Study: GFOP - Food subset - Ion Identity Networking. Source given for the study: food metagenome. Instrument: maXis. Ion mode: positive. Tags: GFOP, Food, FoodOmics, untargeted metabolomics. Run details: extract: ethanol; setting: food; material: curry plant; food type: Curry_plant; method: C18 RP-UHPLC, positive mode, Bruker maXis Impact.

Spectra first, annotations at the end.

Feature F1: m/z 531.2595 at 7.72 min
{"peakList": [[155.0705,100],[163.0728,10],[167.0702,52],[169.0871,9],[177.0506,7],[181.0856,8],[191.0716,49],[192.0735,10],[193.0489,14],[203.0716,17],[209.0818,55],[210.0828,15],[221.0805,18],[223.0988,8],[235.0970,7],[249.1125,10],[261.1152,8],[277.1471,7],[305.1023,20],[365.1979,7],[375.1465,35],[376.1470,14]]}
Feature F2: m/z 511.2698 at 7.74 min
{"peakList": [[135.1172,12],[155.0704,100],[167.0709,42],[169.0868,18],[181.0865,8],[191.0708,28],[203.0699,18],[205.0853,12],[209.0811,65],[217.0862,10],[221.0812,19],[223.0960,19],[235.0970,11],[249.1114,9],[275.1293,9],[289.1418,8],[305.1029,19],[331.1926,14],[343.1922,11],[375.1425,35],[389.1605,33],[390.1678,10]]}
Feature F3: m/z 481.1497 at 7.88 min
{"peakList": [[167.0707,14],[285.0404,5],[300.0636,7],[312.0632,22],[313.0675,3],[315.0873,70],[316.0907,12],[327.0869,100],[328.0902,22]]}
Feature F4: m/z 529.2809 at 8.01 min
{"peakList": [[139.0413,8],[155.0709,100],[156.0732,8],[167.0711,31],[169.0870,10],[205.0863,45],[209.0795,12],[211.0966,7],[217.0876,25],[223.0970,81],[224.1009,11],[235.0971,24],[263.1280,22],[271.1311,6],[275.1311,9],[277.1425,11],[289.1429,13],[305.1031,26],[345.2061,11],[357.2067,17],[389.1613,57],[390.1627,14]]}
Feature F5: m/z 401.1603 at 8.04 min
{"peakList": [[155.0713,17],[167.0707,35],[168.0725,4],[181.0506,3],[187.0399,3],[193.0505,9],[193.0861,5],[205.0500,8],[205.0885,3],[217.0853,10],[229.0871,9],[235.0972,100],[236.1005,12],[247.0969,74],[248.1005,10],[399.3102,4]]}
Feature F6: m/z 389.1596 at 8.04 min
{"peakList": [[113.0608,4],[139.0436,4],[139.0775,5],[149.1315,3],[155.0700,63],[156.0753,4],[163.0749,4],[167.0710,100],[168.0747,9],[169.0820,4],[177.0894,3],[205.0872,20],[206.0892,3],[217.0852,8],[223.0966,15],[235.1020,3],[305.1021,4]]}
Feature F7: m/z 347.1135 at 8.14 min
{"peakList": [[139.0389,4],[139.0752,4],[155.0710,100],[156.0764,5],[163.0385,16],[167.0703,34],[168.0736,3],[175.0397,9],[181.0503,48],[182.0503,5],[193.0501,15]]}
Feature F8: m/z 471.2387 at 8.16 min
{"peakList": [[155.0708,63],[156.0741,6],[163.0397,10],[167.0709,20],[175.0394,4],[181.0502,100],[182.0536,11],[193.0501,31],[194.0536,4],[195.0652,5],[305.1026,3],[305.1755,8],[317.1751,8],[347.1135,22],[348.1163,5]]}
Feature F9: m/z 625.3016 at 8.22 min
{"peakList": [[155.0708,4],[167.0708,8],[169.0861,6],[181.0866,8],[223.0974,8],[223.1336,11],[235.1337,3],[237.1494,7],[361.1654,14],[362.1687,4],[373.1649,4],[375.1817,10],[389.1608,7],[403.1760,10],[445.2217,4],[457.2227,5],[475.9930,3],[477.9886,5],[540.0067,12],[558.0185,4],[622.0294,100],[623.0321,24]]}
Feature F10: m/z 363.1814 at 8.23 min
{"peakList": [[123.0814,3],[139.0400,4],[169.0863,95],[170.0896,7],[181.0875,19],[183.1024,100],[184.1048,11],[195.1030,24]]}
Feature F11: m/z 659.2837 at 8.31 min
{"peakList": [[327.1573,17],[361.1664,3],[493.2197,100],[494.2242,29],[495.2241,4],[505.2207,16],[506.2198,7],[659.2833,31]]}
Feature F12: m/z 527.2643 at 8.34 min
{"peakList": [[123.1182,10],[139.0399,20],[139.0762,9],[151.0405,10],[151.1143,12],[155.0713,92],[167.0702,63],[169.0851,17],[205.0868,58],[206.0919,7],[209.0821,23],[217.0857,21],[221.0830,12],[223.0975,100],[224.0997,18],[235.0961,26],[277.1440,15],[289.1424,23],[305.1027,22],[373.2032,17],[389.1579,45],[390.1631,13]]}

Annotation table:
F1 (531.2595): Likely formula C29H38O9 ([M+H]+, ion C29H39O9+).
Peak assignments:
  169.0871: C9H13O3+
  181.0856: C10H13O3+
  191.0716: C11H11O3+
  193.0489: C10H9O4+
  203.0716: C12H11O3+
  209.0818: C11H13O4+
  221.0805: C12H13O4+
  235.0970: C13H15O4+
  249.1125: C14H17O4+
  305.1023: C16H17O6+
  365.1979: C20H29O6+
  375.1465: C20H23O7+
F2 (511.2698): Likely formula C30H38O7 ([M+H]+, ion C30H39O7+).
Peak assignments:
  135.1172: C10H15+
  169.0868: C9H13O3+
  181.0865: C10H13O3+
  191.0708: C11H11O3+
  203.0699: C12H11O3+
  205.0853: C12H13O3+
  209.0811: C11H13O4+
  217.0862: C13H13O3+
  221.0812: C12H13O4+
  223.0960: C12H15O4+
  235.0970: C13H15O4+
  249.1114: C14H17O4+
  275.1293: C16H19O4+
  305.1029: C16H17O6+
  331.1926: C20H27O4+
  343.1922: C21H27O4+
  375.1425: C20H23O7+
  389.1605: C21H25O7+
F3 (481.1497): Likely formula C26H24O9 ([M+H]+, ion C26H25O9+). Estimated probability 0.94.
Peak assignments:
  285.0404: C15H9O6+
  312.0632: C17H12O6+•
  315.0873: C17H15O6+
  327.0869: C18H15O6+
F4 (529.2809): Likely formula C30H40O8 ([M+H]+, ion C30H41O8+). Estimated probability 0.91.
Peak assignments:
  169.0870: C9H13O3+
  205.0863: C12H13O3+
  211.0966: C11H15O4+
  217.0876: C13H13O3+
  223.0970: C12H15O4+
  235.0971: C13H15O4+
  263.1280: C15H19O4+
  277.1425: C16H21O4+
  289.1429: C17H21O4+
  305.1031: C16H17O6+
  345.2061: C21H29O4+
  357.2067: C22H29O4+
  389.1613: C21H25O7+
F5 (401.1603): Likely formula C22H24O7 ([M+H]+, ion C22H25O7+). Estimated probability 0.96.
Peak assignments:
  193.0505: C10H9O4+
  193.0861: C11H13O3+
  205.0500: C11H9O4+
  217.0853: C13H13O3+
  229.0871: C14H13O3+
  235.0972: C13H15O4+
  247.0969: C14H15O4+
F6 (389.1596): Likely formula C21H24O7 ([M+H]+, ion C21H25O7+).
Peak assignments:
  163.0749: C10H11O2+
  205.0872: C12H13O3+
  217.0852: C13H13O3+
  223.0966: C12H15O4+
F7 (347.1135): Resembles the [M+H]+ spectrum of Arzanol (CCc1oc(=O)c(Cc2c(O)c(CC=C(C)C)c(O)c(C(C)=O)c2O)c(O)c1C, m/z 403.1751); the precursor differs by -C4H8. Likely C18H18O7, observed as [M+H]+. The link is tentative. May be an in-source fragment of F8.
Peak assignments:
  163.0385: C9H7O3+
  175.0397: C10H7O3+
  181.0503: C9H9O4+
  193.0501: C10H9O4+
F8 (471.2387): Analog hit: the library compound | CCc1oc(=O)c(Cc2c(O)c(CC=C(C)CCC=C(C)C)c(O)c(C(=O)C(C)C)c2O)c(O)c1C | [M+H]+ | delta -28.0313 | -C2H4. Formula C27H34O7, [M+H]+. The scaffold is a hypothesis.
Peak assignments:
  163.0397: C9H7O3+
  181.0502: C9H9O4+
  193.0501: C10H9O4+
  195.0652: C10H11O4+
  305.1026: C16H17O6+
  305.1755: C18H25O4+
  317.1751: C19H25O4+
  347.1135: C18H19O7+
F9 (625.3016): Unassigned.
F10 (363.1814): Likely formula C20H26O6 ([M+H]+, ion C20H27O6+).
Peak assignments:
  169.0863: C9H13O3+
  183.1024: C10H15O3+
  195.1030: C11H15O3+
F11 (659.2837): Unknown.
F12 (527.2643): The ion is C30H39O8+. Estimated probability 0.92.
Peak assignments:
  139.0399: C7H7O3+
  139.0762: C8H11O2+
  205.0868: C12H13O3+
  209.0821: C11H13O4+
  217.0857: C13H13O3+
  223.0975: C12H15O4+
  235.0961: C13H15O4+
  277.1440: C16H21O4+
  289.1424: C17H21O4+
  305.1027: C16H17O6+
  373.2032: C22H29O5+
